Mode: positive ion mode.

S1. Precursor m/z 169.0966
Dominant (over 60%): 109.076 [C6H9N2+ (loss of C2H4O2)], 123.091 [C7H11N2+ (loss of CH2O2)]
Major (25 to 60%): 123.066, 135.090, 149.107, 151.086 [C8H11N2O+ (loss of H2O)], 167.117
Minor (5 to 25%): 80.050 [C5H6N+ (loss of C3H7NO2)], 81.048, 82.064 [C5H8N+ (loss of C3H5NO2)], 83.060 [C4H7N2+ (loss of C4H6O2)], 94.064 [C6H8N+ (loss of C2H5NO2)], 95.061 [C5H7N2+ (loss of C3H6O2)], 97.075 [C5H9N2+ (loss of C3H4O2)], 100.075 [C5H10NO+ (loss of C3H3NO)], 107.061 [C6H7N2+ (loss of C2H6O2)], 108.069, 110.063, 110.083, 119.060 [C7H7N2+ (loss of CH6O2)], 121.075 [C7H9N2+ (loss of CH4O2)], 122.059 [C7H8NO+ (loss of CH5NO)], 122.083, 124.072, 124.095, 136.096, 137.104, 149.071, 150.091, 150.112, 151.058, 152.071 [C8H10NO2+ (loss of NH3)], 152.090, 159.090, 167.081, 169.096 [C8H13N2O2+ (precursor)]
Ion formula C8H13N2O2+; adduct and structure open. Retention time: 0.4 min.

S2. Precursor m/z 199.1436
Dominant (over 60%): 123.091 [C7H11N2+ (loss of C3H8O2)], 124.099, 181.133 [C10H17N2O+ (loss of H2O)]
Major (25 to 60%): 109.075 [C6H9N2+ (loss of C4H10O2)], 137.106 [C8H13N2+ (loss of C2H6O2)], 163.122 [C10H15N2+ (loss of 2 H2O)], 199.144 [C10H19N2O2+ (precursor)]
Minor (5 to 25%): 94.065 [C6H8N+ (loss of C4H11NO2)], 104.049 [C7H6N+ (loss of C3H13NO2)], 110.082, 121.075 [C7H9N2+ (loss of C3H10O2)], 122.083, 125.104, 133.075 [C8H9N2+ (loss of C2H10O2)], 135.091, 137.071 [C7H9N2O+ (loss of C3H10O)], 138.078, 138.113, 139.086 [C7H11N2O+ (loss of C3H8O)], 147.091, 148.098, 150.114, 151.086 [C8H11N2O+ (loss of C2H8O)], 151.122 [C9H15N2+ (loss of CH4O2)], 165.102 [C9H13N2O+ (loss of CH6O)], 166.109, 182.136
Trace (up to 5%): 95.061, 107.060, 108.068, 118.064, 123.055, 136.098, 163.086, 164.125, 167.114
Ion formula C10H19N2O2+; adduct and structure open. Retention time: 0.4 min.

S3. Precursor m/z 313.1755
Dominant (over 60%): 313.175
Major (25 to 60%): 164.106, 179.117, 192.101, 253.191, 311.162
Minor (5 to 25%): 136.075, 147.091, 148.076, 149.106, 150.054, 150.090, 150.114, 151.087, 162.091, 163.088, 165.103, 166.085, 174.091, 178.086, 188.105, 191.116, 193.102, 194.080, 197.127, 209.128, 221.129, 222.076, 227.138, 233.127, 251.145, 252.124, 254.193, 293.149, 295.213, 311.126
No confident match or formula. Retention time: 0.4 min.

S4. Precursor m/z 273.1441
Dominant (over 60%): 145.075 [C9H9N2+ (loss of C3H12O5)], 147.091, 175.086 [C10H11N2O+ (loss of C2H10O4)], 177.101 [C10H13N2O+ (loss of C2H8O4)], 189.101 [C11H13N2O+ (loss of CH8O4)], 219.112 [C12H15N2O2+ (loss of 3 H2O)]
Major (25 to 60%): 121.075 [C7H9N2+ (loss of C5H12O5)], 133.075 [C8H9N2+ (loss of C4H12O5)], 134.083, 135.090, 146.081, 159.091 [C10H11N2+ (loss of C2H10O5)], 161.106 [C10H13N2+ (loss of C2H8O5)], 163.086 [C9H11N2O+ (loss of C3H10O4)], 165.101 [C9H13N2O+ (loss of C3H8O4)], 173.107 [C11H13N2+ (loss of CH8O5)], 191.118 [C11H15N2O+ (loss of CH6O4)], 193.096 [C10H13N2O2+ (loss of C2H8O3)], 207.112 [C11H15N2O2+ (loss of CH6O3)], 237.123 [C12H17N2O3+ (loss of 2 H2O)], 255.133 [C12H19N2O4+ (loss of H2O)], 273.145 [C12H21N2O5+ (precursor)]
Minor (5 to 25%): 131.060 [C8H7N2+ (loss of C4H14O5)], 132.067, 148.096, 149.070 [C8H9N2O+ (loss of C4H12O4)], 149.106, 157.075 [C10H9N2+ (loss of C2H12O5)], 162.079, 171.091 [C11H11N2+ (loss of CH10O5)], 181.133 [C10H17N2O+ (loss of C2H4O4)], 187.085 [C11H11N2O+ (loss of CH10O4)], 195.112 [C10H15N2O2+ (loss of C2H6O3)], 201.101 [C12H13N2O+ (loss of H8O4)], 217.097, 271.165
C12H21N2O5+; most likely C12H20N2O5 as [M+H]+. No structure assigned. Retention time: 0.4 min.
Structure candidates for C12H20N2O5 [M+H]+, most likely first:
  4-[5-(3,4-dihydroxybutyl)pyrazin-2-yl]butane-1,2,3-triol, OCC(O)CCc1cnc(CC(O)C(O)CO)cn1, p=18%
  other, p=82%

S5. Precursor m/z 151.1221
Dominant (over 60%): 136.099, 151.122 [C9H15N2+ (precursor)]
Major (25 to 60%): 123.091 [C7H11N2+ (loss of C2H4)], 135.091, 149.070
Minor (5 to 25%): 80.049 [C5H6N+ (loss of C4H9N)], 94.066 [C6H8N+ (loss of C3H7N)], 95.071, 107.060 [C6H7N2+ (loss of C3H8)], 108.044, 108.068, 109.051, 109.074, 121.075 [C7H9N2+ (loss of C2H6)], 122.082, 133.075, 134.049, 137.102
Trace (up to 5%): 81.057, 82.065, 106.063, 117.057, 119.059, 120.043, 122.062, 123.056, 124.094, 126.055, 133.053, 134.094, 135.050, 148.064, 149.107
Ion formula C9H15N2+; adduct and structure open. Co-elutes with S2, which gives this ion as a fragment: possibly formed in the source. Retention time: 0.4 min.

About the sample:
Source: Solanum tuberosum
Instrument: maXis
Study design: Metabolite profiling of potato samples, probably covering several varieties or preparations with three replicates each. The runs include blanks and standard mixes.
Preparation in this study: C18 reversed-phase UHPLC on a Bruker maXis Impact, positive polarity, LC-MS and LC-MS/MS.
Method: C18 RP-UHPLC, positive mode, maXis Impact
Title: Food potato 2018
MassIVE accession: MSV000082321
